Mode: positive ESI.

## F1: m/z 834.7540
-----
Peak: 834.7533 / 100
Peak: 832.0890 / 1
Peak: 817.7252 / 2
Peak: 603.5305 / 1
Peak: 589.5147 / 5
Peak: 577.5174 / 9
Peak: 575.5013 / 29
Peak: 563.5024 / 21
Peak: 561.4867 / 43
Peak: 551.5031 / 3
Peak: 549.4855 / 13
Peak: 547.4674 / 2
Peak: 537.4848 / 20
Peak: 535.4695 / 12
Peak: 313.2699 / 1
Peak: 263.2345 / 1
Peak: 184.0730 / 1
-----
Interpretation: Level 3: TG 49:2 | C52H96O6 | [M+NH4]+. Eluted at 615 s.
Peak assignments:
  535.4695 C34H63O4+
  537.4848 C34H65O4+
  549.4855 C35H65O4+
  551.5031 C35H67O4+
  561.4867 C36H65O4+
  563.5024 C36H67O4+
  575.5013 C37H67O4+
  577.5174 C37H69O4+
  817.7252 C52H97O6+ (loss of NH3)
  834.7533 C52H100NO6+ (precursor)

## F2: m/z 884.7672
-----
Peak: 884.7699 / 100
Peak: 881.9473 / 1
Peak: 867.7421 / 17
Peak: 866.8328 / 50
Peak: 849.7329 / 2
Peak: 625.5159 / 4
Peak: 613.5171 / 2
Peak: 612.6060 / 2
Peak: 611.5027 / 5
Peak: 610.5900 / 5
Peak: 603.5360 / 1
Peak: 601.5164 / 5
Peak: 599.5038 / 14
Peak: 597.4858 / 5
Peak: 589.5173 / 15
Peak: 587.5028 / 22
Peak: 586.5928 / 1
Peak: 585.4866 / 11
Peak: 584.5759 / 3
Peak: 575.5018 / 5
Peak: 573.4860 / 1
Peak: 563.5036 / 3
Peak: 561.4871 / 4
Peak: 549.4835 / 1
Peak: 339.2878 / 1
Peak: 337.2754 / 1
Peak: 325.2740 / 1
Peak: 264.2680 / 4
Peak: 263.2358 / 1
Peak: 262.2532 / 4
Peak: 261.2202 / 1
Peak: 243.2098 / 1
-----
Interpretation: triacylglycerol; TG 53:5; C56H98O6; [M+NH4]+. Eluted at 608 s.
Peak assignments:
  262.2532 C18H32N+
  264.2680 C18H34N+
  561.4871 C36H65O4+
  563.5036 C36H67O4+
  575.5018 C37H67O4+
  584.5759 C40H74NO+
  585.4866 C38H65O4+
  587.5028 C38H67O4+
  589.5173 C38H69O4+
  597.4858 C39H65O4+
  599.5038 C39H67O4+
  601.5164 C39H69O4+
  610.5900 C42H76NO+
  611.5027 C40H67O4+
  613.5171 C40H69O4+
  625.5159 C41H69O4+
  849.7329 C56H97O5+ (loss of H2O + NH3)
  867.7421 C56H99O6+ (loss of NH3)
  884.7699 C56H102NO6+ (precursor)

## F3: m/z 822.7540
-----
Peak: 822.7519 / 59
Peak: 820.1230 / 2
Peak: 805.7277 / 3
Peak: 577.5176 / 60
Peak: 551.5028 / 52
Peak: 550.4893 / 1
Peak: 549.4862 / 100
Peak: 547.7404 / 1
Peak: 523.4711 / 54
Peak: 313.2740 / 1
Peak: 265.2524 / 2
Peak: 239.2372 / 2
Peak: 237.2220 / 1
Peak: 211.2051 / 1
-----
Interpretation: triacylglycerol; TG 48:1; C51H96O6; [M+NH4]+. Eluted at 618 s.
Peak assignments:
  523.4711 C33H63O4+
  549.4862 C35H65O4+
  551.5028 C35H67O4+
  577.5176 C37H69O4+
  822.7519 C51H100NO6+ (precursor)

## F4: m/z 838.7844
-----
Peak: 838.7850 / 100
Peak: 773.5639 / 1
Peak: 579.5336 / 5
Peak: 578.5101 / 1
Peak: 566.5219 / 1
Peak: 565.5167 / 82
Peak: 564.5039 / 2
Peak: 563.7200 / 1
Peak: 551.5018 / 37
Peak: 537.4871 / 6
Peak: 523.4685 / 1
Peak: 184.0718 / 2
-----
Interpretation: triacylglycerol; TG 49:0; C52H100O6; [M+NH4]+. Only the total of carbons and double bonds is known. Eluted at 641 s.
Peak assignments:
  537.4871 C34H65O4+
  551.5018 C35H67O4+
  565.5167 C36H69O4+
  579.5336 C37H71O4+
  838.7850 C52H104NO6+ (precursor)

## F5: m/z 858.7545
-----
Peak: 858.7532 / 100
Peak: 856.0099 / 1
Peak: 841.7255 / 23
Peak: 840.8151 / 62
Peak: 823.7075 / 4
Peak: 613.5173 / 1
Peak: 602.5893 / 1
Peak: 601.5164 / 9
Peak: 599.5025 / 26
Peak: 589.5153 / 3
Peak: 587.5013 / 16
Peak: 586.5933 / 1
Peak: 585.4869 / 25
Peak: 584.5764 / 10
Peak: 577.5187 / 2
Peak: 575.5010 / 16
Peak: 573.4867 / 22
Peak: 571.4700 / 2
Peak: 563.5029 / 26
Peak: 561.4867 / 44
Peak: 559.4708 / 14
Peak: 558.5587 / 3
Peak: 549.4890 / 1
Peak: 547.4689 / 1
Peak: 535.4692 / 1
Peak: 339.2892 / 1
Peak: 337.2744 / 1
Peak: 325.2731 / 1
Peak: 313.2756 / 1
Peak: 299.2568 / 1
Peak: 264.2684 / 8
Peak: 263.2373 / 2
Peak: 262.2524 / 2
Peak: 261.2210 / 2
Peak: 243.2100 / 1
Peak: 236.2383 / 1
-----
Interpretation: Lipid: TG 51:4 (C54H96O6, [M+NH4]+). Only the total of carbons and double bonds is known. Eluted at 605 s.
Peak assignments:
  264.2684 C18H34N+
  558.5587 C38H72NO+
  559.4708 C36H63O4+
  561.4867 C36H65O4+
  563.5029 C36H67O4+
  573.4867 C37H65O4+
  575.5010 C37H67O4+
  584.5764 C40H74NO+
  585.4869 C38H65O4+
  587.5013 C38H67O4+
  589.5153 C38H69O4+
  599.5025 C39H67O4+
  601.5164 C39H69O4+
  841.7255 C54H97O6+ (loss of NH3)
  858.7532 C54H100NO6+ (precursor)

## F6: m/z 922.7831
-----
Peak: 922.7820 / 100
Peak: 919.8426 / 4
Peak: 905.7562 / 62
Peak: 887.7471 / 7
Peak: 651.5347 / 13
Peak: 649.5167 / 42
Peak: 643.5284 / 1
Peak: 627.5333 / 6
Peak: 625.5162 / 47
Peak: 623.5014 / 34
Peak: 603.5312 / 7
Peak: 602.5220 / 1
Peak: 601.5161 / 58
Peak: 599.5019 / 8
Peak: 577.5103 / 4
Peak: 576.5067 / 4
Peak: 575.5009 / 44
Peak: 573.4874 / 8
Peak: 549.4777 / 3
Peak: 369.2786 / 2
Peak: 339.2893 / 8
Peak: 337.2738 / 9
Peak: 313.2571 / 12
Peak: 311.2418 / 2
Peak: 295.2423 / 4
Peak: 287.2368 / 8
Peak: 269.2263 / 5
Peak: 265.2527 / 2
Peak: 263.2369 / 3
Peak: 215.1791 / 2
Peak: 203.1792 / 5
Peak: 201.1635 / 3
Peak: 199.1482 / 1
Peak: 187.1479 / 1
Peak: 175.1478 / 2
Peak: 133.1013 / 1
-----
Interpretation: [M+NH4]+ of TG 56:7, C59H100O6 (rule-based lipid annotation). Eluted at 608 s.
Peak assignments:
  201.1635 C15H21+
  203.1792 C15H23+
  263.2369 C18H31O+
  269.2263 C20H29+
  287.2368 C20H31O+
  295.2423 C22H31+
  337.2738 C21H37O3+
  339.2893 C21H39O3+
  573.4874 C37H65O4+
  575.5009 C37H67O4+
  599.5019 C39H67O4+
  601.5161 C39H69O4+
  603.5312 C39H71O4+
  623.5014 C41H67O4+
  625.5162 C41H69O4+
  627.5333 C41H71O4+
  649.5167 C43H69O4+
  651.5347 C43H71O4+
  887.7471 C59H99O5+ (loss of H2O + NH3)
  905.7562 C59H101O6+ (loss of NH3)
  922.7820 C59H104NO6+ (precursor)

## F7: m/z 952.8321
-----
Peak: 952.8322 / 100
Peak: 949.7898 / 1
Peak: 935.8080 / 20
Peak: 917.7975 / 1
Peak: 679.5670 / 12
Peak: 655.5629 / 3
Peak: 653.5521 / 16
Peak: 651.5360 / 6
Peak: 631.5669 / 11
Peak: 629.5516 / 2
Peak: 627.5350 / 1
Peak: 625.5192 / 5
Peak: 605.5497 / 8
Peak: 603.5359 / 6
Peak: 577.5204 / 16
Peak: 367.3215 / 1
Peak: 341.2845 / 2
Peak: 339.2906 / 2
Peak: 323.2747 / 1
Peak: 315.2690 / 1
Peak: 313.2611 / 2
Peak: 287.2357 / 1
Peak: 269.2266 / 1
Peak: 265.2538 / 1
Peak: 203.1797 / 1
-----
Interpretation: triacylglycerol; TG 58:6; C61H106O6; [M+NH4]+. Sum composition; the individual chains are not resolved. Eluted at 635 s.
Peak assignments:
  287.2357 C20H31O+
  339.2906 C21H39O3+
  341.2845 C24H37O+
  577.5204 C37H69O4+
  603.5359 C39H71O4+
  605.5497 C39H73O4+
  625.5192 C41H69O4+
  627.5350 C41H71O4+
  629.5516 C41H73O4+
  631.5669 C41H75O4+
  651.5360 C43H71O4+
  653.5521 C43H73O4+
  655.5629 C43H75O4+
  679.5670 C45H75O4+
  917.7975 C61H105O5+ (loss of H2O + NH3)
  935.8080 C61H107O6+ (loss of NH3)
  952.8322 C61H110NO6+ (precursor)

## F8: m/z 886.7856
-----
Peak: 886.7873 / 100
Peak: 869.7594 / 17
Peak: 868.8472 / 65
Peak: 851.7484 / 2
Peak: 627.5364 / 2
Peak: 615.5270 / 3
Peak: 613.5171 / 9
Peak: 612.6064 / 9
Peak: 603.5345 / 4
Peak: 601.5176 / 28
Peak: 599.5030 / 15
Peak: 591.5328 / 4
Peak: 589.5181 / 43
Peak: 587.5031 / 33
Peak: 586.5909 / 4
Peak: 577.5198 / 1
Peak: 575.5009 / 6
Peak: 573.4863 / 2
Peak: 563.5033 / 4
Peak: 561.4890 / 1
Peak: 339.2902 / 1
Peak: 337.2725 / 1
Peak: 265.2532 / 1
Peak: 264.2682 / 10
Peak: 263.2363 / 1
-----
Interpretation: triacylglycerol; TG 53:4; C56H100O6; [M+NH4]+. Only the total of carbons and double bonds is known. Eluted at 618 s.
Peak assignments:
  264.2682 C18H34N+
  563.5033 C36H67O4+
  575.5009 C37H67O4+
  586.5909 C40H76NO+
  587.5031 C38H67O4+
  589.5181 C38H69O4+
  591.5328 C38H71O4+
  599.5030 C39H67O4+
  601.5176 C39H69O4+
  603.5345 C39H71O4+
  612.6064 C42H78NO+
  613.5171 C40H69O4+
  869.7594 C56H101O6+ (loss of NH3)
  886.7873 C56H104NO6+ (precursor)

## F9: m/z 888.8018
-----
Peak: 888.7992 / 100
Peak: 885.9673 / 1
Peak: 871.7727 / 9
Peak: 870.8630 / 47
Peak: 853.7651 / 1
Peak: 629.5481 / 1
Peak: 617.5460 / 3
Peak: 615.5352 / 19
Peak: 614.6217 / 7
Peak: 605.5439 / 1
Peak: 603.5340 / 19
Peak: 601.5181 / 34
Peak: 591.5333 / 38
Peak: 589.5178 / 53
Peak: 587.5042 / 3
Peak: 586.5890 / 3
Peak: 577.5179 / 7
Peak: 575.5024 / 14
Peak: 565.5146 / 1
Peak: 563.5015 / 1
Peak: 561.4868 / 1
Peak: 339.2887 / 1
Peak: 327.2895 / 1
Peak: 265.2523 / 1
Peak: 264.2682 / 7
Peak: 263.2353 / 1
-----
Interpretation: [M+NH4]+ of TG 53:3, C56H102O6 (rule-based lipid annotation). Eluted at 631 s.
Peak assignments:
  264.2682 C18H34N+
  575.5024 C37H67O4+
  577.5179 C37H69O4+
  586.5890 C40H76NO+
  587.5042 C38H67O4+
  589.5178 C38H69O4+
  591.5333 C38H71O4+
  601.5181 C39H69O4+
  603.5340 C39H71O4+
  614.6217 C42H80NO+
  615.5352 C40H71O4+
  871.7727 C56H103O6+ (loss of NH3)
  888.7992 C56H106NO6+ (precursor)

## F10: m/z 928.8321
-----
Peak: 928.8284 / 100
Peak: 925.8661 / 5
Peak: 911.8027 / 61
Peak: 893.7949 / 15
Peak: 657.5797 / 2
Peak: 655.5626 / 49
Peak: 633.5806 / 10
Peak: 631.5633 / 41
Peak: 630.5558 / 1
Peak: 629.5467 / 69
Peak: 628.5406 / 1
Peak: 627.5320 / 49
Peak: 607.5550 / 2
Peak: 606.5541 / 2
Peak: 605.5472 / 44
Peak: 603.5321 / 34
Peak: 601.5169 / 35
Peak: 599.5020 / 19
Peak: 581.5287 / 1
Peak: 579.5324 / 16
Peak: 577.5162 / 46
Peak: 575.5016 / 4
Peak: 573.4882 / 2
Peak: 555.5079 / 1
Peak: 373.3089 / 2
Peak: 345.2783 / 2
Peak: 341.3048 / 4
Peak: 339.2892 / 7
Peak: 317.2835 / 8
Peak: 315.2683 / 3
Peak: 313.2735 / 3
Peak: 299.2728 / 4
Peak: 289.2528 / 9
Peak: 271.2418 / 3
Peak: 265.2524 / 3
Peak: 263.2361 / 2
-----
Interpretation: Level 3: TG 56:4 | C59H106O6 | [M+NH4]+. Eluted at 642 s.
Peak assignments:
  265.2524 C18H33O+
  271.2418 C20H31+
  289.2528 C20H33O+
  299.2728 C22H35+
  313.2735 C19H37O3+
  317.2835 C22H37O+
  339.2892 C21H39O3+
  341.3048 C21H41O3+
  575.5016 C37H67O4+
  577.5162 C37H69O4+
  579.5324 C37H71O4+
  599.5020 C39H67O4+
  601.5169 C39H69O4+
  603.5321 C39H71O4+
  605.5472 C39H73O4+
  627.5320 C41H71O4+
  629.5467 C41H73O4+
  631.5633 C41H75O4+
  633.5806 C41H77O4+
  655.5626 C43H75O4+
  893.7949 C59H105O5+ (loss of H2O + NH3)
  911.8027 C59H107O6+ (loss of NH3)
  928.8284 C59H110NO6+ (precursor)

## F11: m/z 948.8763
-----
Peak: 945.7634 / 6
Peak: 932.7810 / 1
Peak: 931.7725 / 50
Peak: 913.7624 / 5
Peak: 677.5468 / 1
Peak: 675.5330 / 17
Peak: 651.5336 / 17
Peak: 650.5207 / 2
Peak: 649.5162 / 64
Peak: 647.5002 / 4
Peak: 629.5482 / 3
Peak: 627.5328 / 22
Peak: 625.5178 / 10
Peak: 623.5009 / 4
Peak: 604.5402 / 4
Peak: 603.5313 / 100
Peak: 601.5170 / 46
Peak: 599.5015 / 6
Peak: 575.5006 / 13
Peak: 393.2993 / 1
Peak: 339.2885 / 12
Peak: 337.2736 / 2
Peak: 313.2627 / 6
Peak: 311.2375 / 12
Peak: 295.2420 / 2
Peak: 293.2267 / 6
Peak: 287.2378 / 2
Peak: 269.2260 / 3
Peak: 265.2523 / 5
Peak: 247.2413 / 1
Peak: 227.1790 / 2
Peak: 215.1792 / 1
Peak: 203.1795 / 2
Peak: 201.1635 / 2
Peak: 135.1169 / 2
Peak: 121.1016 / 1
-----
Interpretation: No confident match or formula. Eluted at 616 s.

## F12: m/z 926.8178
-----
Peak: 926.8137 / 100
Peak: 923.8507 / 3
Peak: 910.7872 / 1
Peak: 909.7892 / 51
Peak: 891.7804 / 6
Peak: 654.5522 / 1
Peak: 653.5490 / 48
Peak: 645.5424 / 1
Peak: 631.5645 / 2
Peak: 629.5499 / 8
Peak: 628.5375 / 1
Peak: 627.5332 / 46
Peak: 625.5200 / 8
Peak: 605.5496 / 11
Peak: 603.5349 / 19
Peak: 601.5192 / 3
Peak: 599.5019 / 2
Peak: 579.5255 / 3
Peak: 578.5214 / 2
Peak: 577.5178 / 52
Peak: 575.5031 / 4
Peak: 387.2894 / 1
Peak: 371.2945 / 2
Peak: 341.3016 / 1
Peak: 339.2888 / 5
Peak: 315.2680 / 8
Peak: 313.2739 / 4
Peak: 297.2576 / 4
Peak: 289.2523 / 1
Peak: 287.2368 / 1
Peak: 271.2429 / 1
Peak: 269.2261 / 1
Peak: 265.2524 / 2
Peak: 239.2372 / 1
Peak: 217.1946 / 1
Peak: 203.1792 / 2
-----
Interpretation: triacylglycerol; TG 56:5; C59H104O6; [M+NH4]+. Sum composition; the individual chains are not resolved. Eluted at 631 s.
Peak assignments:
  265.2524 C18H33O+
  297.2576 C22H33+
  313.2739 C19H37O3+
  315.2680 C22H35O+
  339.2888 C21H39O3+
  371.2945 C25H39O2+
  575.5031 C37H67O4+
  577.5178 C37H69O4+
  601.5192 C39H69O4+
  603.5349 C39H71O4+
  605.5496 C39H73O4+
  625.5200 C41H69O4+
  627.5332 C41H71O4+
  629.5499 C41H73O4+
  653.5490 C43H73O4+
  891.7804 C59H103O5+ (loss of H2O + NH3)
  909.7892 C59H105O6+ (loss of NH3)
  926.8137 C59H108NO6+ (precursor)

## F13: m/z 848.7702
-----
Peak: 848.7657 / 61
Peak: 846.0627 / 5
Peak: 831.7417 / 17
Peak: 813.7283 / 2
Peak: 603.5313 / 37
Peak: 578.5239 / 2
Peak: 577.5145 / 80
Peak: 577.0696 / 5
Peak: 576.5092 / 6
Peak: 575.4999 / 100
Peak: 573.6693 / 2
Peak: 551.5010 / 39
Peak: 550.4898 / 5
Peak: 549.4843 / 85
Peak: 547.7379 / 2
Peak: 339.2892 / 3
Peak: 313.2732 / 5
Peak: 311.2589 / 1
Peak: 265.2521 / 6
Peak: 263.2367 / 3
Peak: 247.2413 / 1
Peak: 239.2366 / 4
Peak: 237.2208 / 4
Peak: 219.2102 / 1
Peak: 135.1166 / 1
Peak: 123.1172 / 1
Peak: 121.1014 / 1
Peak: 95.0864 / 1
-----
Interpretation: Level 3: TG 50:2 | C53H98O6 | [M+NH4]+. Eluted at 618 s.
Peak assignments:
  239.2366 C16H31O+
  265.2521 C18H33O+
  313.2732 C19H37O3+
  549.4843 C35H65O4+
  551.5010 C35H67O4+
  575.4999 C37H67O4+
  603.5313 C39H71O4+
  831.7417 C53H99O6+ (loss of NH3)
  848.7657 C53H102NO6+ (precursor)

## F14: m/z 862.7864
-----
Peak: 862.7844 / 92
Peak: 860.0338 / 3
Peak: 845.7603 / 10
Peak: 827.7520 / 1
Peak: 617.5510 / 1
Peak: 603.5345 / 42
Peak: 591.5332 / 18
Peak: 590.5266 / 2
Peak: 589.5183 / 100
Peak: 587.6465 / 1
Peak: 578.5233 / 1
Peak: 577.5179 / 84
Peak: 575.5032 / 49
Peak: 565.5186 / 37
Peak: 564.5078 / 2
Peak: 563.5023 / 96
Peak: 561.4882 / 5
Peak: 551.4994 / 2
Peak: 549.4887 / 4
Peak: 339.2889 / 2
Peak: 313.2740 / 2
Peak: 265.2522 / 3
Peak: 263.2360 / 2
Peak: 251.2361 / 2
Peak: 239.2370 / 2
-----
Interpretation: Level 3: TG 51:2 | C54H100O6 | [M+NH4]+. Only the total of carbons and double bonds is known. Eluted at 628 s.
Peak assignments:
  549.4887 C35H65O4+
  561.4882 C36H65O4+
  563.5023 C36H67O4+
  565.5186 C36H69O4+
  575.5032 C37H67O4+
  577.5179 C37H69O4+
  589.5183 C38H69O4+
  591.5332 C38H71O4+
  603.5345 C39H71O4+
  845.7603 C54H101O6+ (loss of NH3)
  862.7844 C54H104NO6+ (precursor)

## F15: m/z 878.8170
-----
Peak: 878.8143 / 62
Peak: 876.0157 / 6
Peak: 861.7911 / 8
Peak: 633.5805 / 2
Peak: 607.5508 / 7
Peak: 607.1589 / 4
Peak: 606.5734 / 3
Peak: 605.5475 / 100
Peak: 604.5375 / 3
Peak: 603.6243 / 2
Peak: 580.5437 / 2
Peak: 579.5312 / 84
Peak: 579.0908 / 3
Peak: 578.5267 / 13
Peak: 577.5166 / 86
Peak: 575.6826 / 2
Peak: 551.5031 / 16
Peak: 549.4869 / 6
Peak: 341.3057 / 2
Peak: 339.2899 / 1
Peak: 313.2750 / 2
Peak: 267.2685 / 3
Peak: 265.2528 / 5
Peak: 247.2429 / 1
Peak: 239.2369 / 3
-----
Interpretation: Lipid: TG 52:1 (C55H104O6, [M+NH4]+). Eluted at 646 s.
Peak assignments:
  265.2528 C18H33O+
  549.4869 C35H65O4+
  551.5031 C35H67O4+
  577.5166 C37H69O4+
  579.5312 C37H71O4+
  605.5475 C39H73O4+
  861.7911 C55H105O6+ (loss of NH3)
  878.8143 C55H108NO6+ (precursor)

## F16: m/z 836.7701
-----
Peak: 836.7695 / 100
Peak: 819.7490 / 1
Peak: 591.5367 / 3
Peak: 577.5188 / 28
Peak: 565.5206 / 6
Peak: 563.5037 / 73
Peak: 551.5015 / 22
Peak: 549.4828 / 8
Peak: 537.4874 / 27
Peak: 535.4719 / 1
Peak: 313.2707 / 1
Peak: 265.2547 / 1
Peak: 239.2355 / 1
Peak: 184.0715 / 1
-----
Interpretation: [M+NH4]+ of TG 49:1, C52H98O6 (rule-based lipid annotation). Only the total of carbons and double bonds is known. Eluted at 628 s.
Peak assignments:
  537.4874 C34H65O4+
  551.5015 C35H67O4+
  563.5037 C36H67O4+
  565.5206 C36H69O4+
  577.5188 C37H69O4+
  836.7695 C52H102NO6+ (precursor)

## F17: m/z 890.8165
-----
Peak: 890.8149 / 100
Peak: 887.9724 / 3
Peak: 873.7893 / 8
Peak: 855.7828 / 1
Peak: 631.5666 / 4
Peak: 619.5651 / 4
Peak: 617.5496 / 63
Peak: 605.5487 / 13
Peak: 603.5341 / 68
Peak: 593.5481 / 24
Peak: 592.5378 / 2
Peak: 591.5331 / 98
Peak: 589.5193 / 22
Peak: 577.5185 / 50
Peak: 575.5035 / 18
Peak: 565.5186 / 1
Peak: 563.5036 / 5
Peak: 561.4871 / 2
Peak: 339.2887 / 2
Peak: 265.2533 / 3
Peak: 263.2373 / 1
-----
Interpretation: [M+NH4]+ of TG 53:2, C56H104O6 (rule-based lipid annotation). Sum composition; the individual chains are not resolved. Eluted at 644 s.
Peak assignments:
  563.5036 C36H67O4+
  575.5035 C37H67O4+
  577.5185 C37H69O4+
  589.5193 C38H69O4+
  591.5331 C38H71O4+
  593.5481 C38H73O4+
  603.5341 C39H71O4+
  605.5487 C39H73O4+
  617.5496 C40H73O4+
  619.5651 C40H75O4+
  631.5666 C41H75O4+
  873.7893 C56H105O6+ (loss of NH3)
  890.8149 C56H108NO6+ (precursor)

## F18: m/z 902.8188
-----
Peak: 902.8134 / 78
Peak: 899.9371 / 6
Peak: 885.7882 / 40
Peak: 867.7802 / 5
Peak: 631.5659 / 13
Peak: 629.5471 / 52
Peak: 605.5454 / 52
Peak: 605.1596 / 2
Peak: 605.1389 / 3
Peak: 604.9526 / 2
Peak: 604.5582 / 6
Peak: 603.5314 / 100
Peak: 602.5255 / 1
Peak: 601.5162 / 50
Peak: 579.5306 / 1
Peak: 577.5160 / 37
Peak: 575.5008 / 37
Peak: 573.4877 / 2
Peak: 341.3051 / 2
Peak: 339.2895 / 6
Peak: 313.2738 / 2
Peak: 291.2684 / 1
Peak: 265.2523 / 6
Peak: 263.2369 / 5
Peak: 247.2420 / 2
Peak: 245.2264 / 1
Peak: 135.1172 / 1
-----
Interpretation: triacylglycerol; TG 54:3; C57H104O6; [M+NH4]+. Eluted at 637 s.
Peak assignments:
  263.2369 C18H31O+
  265.2523 C18H33O+
  339.2895 C21H39O3+
  575.5008 C37H67O4+
  577.5160 C37H69O4+
  601.5162 C39H69O4+
  603.5314 C39H71O4+
  629.5471 C41H73O4+
  631.5659 C41H75O4+
  867.7802 C57H103O5+ (loss of H2O + NH3)
  885.7882 C57H105O6+ (loss of NH3)
  902.8134 C57H108NO6+ (precursor)

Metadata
Species: Mus musculus
Material: liver
Genotype: knockout
Medium: high fat diet for 10 weeks
Method: QTOF positive mode
Study: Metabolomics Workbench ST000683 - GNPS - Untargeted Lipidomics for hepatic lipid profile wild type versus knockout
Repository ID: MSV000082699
